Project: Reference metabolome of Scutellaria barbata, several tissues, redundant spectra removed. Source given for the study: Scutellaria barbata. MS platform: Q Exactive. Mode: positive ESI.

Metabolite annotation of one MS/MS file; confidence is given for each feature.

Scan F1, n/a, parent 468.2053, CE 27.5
"69.0342","8" "C4H5O+"
"81.0341","9" "C5H5O+"
"88.0222","21" "C3H6NS+"
"91.0549","8" "C7H7+"
"105.0703","8" "C8H9+"
"116.0168","17" "C4H6NOS+"
"119.0859","8" "C9H11+"
"157.1014","8" "C12H13+"
"159.1168","8" "C12H15+"
"273.1481","8" "C17H21O3+"
"414.1732","10" "C23H28NO4S+ loss of 3 H2O"
"432.1840","100" "C23H30NO5S+ loss of 2 H2O"
"433.1868","7"
"450.1946","68" "C23H32NO6S+ loss of H2O"
Annotation?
Ion C23H34NO7S+, likely [M+H]+ of C23H33NO7S; structure open.

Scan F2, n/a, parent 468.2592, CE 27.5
"119.0857","17" "C9H11+"
"145.1011","17" "C11H13+"
"159.1172","12" "C12H15+"
"169.1013","19" "C13H13+"
"171.1171","14" "C13H15+"
"187.1478","13" "C14H19+"
"193.1013","14" "C15H13+"
"197.1327","13" "C15H17+"
"211.1481","39" "C16H19+"
"235.1474","18" "C18H19+"
"295.1692","38"
"313.1797","83"
"331.1902","18" "C20H27O4+"
"373.2007","100" "C22H29O5+ loss of C2H9NO3"
Identity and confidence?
Ion C24H38NO8+, likely [M+NH4]+ of C24H34O8; structure open.

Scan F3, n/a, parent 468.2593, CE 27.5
"119.0858","26" "C9H11+"
"157.1012","22" "C12H13+"
"159.1168","29" "C12H15+"
"171.1168","18" "C13H15+"
"173.1322","16" "C13H17+"
"211.1479","18" "C16H19+"
"225.1637","16" "C17H21+"
"235.1481","16" "C18H19+"
"253.1581","17" "C18H21O+"
"287.1642","22" "C18H23O3+"
"295.1690","18"
"313.1796","48"
"331.1902","100" "C20H27O4+"
"468.2586","45" "precursor"
What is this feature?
Ion C24H38NO8+, likely [M+NH4]+ of C24H34O8; structure open.

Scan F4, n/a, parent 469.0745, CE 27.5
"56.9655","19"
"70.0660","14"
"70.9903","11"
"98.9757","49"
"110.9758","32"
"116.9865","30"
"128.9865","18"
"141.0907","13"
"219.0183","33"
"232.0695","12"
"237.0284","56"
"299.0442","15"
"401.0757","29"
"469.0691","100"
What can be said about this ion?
Unknown.

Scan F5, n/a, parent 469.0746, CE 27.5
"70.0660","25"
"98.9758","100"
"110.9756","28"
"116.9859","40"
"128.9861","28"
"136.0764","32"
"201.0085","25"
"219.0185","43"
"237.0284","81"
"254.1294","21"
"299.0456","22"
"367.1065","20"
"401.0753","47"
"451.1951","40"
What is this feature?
No annotation.

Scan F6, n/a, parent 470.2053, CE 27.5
"70.0407","100"
"85.0290","5" "C4H5O2+"
"125.0153","5" "C7H6Cl+"
"151.0308","2"
"290.1412","2"
"308.1519","70" "C16H23ClN3O+"
"309.1554","3"
Best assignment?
Ion C22H33ClN3O6+, likely [M+H]+ of C22H32ClN3O6; structure open. Class: Benzene and substituted derivatives.
Ranked candidates for C22H32ClN3O6 [M+H]+: CC(C)(C)C(CCc1ccc(Cl)cc1)(Cn1cncn1)OC1OC(CO)C(O)C(O)C1O (in silico) (0.21); none of these (0.79)

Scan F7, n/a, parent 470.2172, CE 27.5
"80.0501","4"
"93.0703","2"
"96.0449","3"
"106.0291","3"
"121.1013","2"
"124.0394","100" "C6H6NO2+"
"187.1481","3"
"205.1588","2"
"470.2178","6" "precursor"
What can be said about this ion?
The ion is C26H32NO7+.

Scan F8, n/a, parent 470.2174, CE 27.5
"80.0501","5" "C5H6N+"
"96.0449","3"
"124.0395","100" "C6H6NO2+"
"329.1742","2"
"470.2171","4" "precursor"
What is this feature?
The ion is C26H32NO7+.

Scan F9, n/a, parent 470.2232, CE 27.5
"69.0342","13" "C4H5O+"
"70.0659","12"
"73.0291","23" "C3H5O2+"
"81.0705","17" "C6H9+"
"85.0290","23" "C4H5O2+"
"95.0861","16" "C7H11+"
"97.0289","19" "C5H5O2+"
"97.0652","57" "C6H9O+"
"123.0806","19" "C8H11O+"
"127.0391","9" "C6H7O3+"
"133.0495","9" "C5H9O4+"
"141.0909","100" "C8H13O2+"
"145.0494","9" "C6H9O4+"
"159.1016","28" "C8H15O3+"
Identity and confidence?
Ion C19H36NO12+, likely [M+NH4]+ of C19H32O12; structure open.
Ranked candidates for C19H32O12 [M+NH4]+: CC(OC1OC(COC2OCC(O)(CO)C2O)C(O)C(O)C1O)C1CC(=O)OC1(C)C (0.12); none of these (0.88)

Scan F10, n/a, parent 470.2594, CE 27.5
"55.0551","7" "C4H7+"
"61.0292","7" "C2H5O2+"
"69.0343","12" "C4H5O+"
"69.0707","35" "C5H9+"
"81.0343","7" "C5H5O+"
"85.0290","100" "C4H5O2+"
"97.0289","22" "C5H5O2+"
"109.0288","8" "C6H5O2+"
"111.1171","17" "C8H15+"
"127.0391","23" "C6H7O3+"
"135.0439","6" "C8H7O2+"
"145.0495","39" "C6H9O4+"
"163.0391","31" "C9H7O3+"
"163.0600","18" "C6H11O5+"
Identity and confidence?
Ion C20H40NO11+, likely [M+NH4]+ of C20H36O11; structure open. Class: Fatty Acyls.

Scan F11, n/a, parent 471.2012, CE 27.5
"79.0548","15" "C6H7+"
"91.0549","20" "C7H7+"
"93.0705","12" "C7H9+"
"97.0653","33" "C6H9O+"
"119.0494","16" "C8H7O+"
"119.0858","19" "C9H11+"
"124.0395","18"
"147.0440","100" "C9H7O2+"
"149.0597","13" "C9H9O2+"
"193.0860","24" "C11H13O3+"
"239.0911","49" "C12H15O5+"
"435.1806","21" "C26H27O6+ loss of 2 H2O"
"453.1906","39" "C26H29O7+ loss of H2O"
"471.1990","28" "precursor"
Best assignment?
The ion is C26H31O8+.

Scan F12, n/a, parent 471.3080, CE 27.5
"55.0550","1"
"81.0704","1"
"83.0497","1"
"105.0702","1" "C8H9+"
"161.0595","1"
"178.0629","1"
"193.0849","1"
"411.2866","27" "C25H40NaO3+ loss of C2H4O2"
"412.2914","2"
"471.3075","100" "precursor"
What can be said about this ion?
Ion C27H44NaO5+, likely [M+Na]+ of C27H44O5; structure open. Class: Steroids and steroid derivatives.
Ranked candidates for C27H44O5 [M+Na]+: COC(=O)CCC(C)C1CCC2C3CCC4CC(OC(C)=O)CCC4(C)C3CC(O)C12C (0.15); none of these (0.85)

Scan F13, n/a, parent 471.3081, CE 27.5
"69.0621","1"
"75.9932","1"
"93.0704","1" "C7H9+"
"93.1016","1"
"105.0703","1"
"124.0395","2"
"125.0433","1"
"411.2868","17" "C25H40NaO3+ loss of C2H4O2"
"412.2921","1"
"471.3081","100" "precursor"
Which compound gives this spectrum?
Ion C27H44NaO5+, likely [M+Na]+ of C27H44O5; structure open. Class: Steroids and steroid derivatives.
Ranked candidates for C27H44O5 [M+Na]+: COC(=O)CCC(C)C1CCC2C3CCC4CC(OC(C)=O)CCC4(C)C3CC(O)C12C (0.15); none of these (0.85)

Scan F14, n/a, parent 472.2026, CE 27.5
"55.0551","19" "C4H7+"
"69.0343","39" "C4H5O+"
"81.0342","15" "C5H5O+"
"85.0290","56" "C4H5O2+"
"87.0082","21" "C3H3O3+"
"97.0289","34" "C5H5O2+"
"100.1125","100"
"105.0186","36" "C3H5O4+"
"109.0288","16" "C6H5O2+"
"127.0390","43" "C6H7O3+"
"145.0494","14" "C6H9O4+"
"182.1541","21" "C11H20NO+"
"210.1492","27" "C12H20NO2+"
"231.0499","15" "C9H11O7+"
Identity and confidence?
The ion is C18H34NO13+.

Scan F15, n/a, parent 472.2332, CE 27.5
"80.0502","3"
"96.0449","2"
"124.0395","100" "C6H6NO2+"
"472.2331","12" "precursor"
Which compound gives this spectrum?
The ion is C26H34NO7+. Class: Prenol lipids.

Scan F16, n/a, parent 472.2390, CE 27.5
"55.0187","15" "C3H3O+"
"69.0343","18" "C4H5O+"
"70.0660","14"
"73.0291","64" "C3H5O2+"
"83.0498","11" "C5H7O+"
"85.0291","53" "C4H5O2+"
"97.0291","22" "C5H5O2+"
"104.1074","34"
"125.0963","100" "C8H13O+"
"127.1121","13" "C8H15O+"
"128.0080","20"
"143.1065","71" "C8H15O2+"
"146.0180","48"
"147.0218","20"
Identity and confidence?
The ion is C19H38NO12+.

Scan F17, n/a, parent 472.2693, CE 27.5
"81.0704","5" "C6H9+"
"97.0288","5" "C5H5O2+"
"105.0703","7" "C8H9+"
"119.0858","11" "C9H11+"
"124.0394","8"
"147.1167","10" "C11H15+"
"157.1013","7" "C12H13+"
"171.1168","6" "C13H15+"
"173.1326","10" "C13H17+"
"185.1324","6" "C14H17+"
"199.1480","6" "C15H19+"
"237.1636","5" "C18H21+"
"297.1844","6" "C20H25O2+"
"315.1952","100" "C20H27O3+"
Identity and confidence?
Ion C27H38NO6+, likely [M+NH4]+ of C27H34O6; structure open.

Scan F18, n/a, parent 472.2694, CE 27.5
"95.0860","23" "C7H11+"
"105.0703","18" "C8H9+"
"119.0857","25" "C9H11+"
"124.0395","64"
"145.1008","20" "C11H13+"
"157.1011","22" "C12H13+"
"171.1167","25" "C13H15+"
"181.1013","19" "C14H13+"
"195.1168","20" "C15H15+"
"199.1481","21" "C15H19+"
"237.1638","20" "C18H21+"
"303.1953","18" "C19H27O3+"
"315.1951","88" "C20H27O3+"
"333.2057","100" "C20H29O4+"
Which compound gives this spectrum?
The ion is C27H38NO6+.

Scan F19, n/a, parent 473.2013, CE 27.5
"69.0343","10" "C4H5O+"
"85.0290","25" "C4H5O2+"
"95.0860","13" "C7H11+"
"97.0288","10" "C5H5O2+"
"105.0703","11" "C8H9+"
"109.0288","9" "C6H5O2+"
"123.0806","26" "C8H11O+"
"127.0391","19" "C6H7O3+"
"149.0961","19" "C10H13O+"
"151.0753","18" "C9H11O2+"
"161.1327","12" "C12H17+"
"189.1272","52" "C13H17O+"
"207.1377","100" "C13H19O2+"
"225.1480","25" "C13H21O3+"
Best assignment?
The ion is C22H33O11+.

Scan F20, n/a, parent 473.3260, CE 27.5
"55.0550","31" "C4H7+"
"67.0549","37" "C5H7+"
"79.0549","34" "C6H7+"
"81.0706","63" "C6H9+"
"91.0545","48" "C7H7+"
"93.0704","67" "C7H9+"
"95.0860","53" "C7H11+"
"105.0701","100" "C8H9+"
"107.0862","54" "C8H11+"
"109.1014","33" "C8H13+"
"119.0857","54" "C9H11+"
"133.1013","81" "C10H13+"
"145.1012","44" "C11H13+"
"165.0913","39" "C10H13O2+"
What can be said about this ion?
The ion is C29H45O5+.
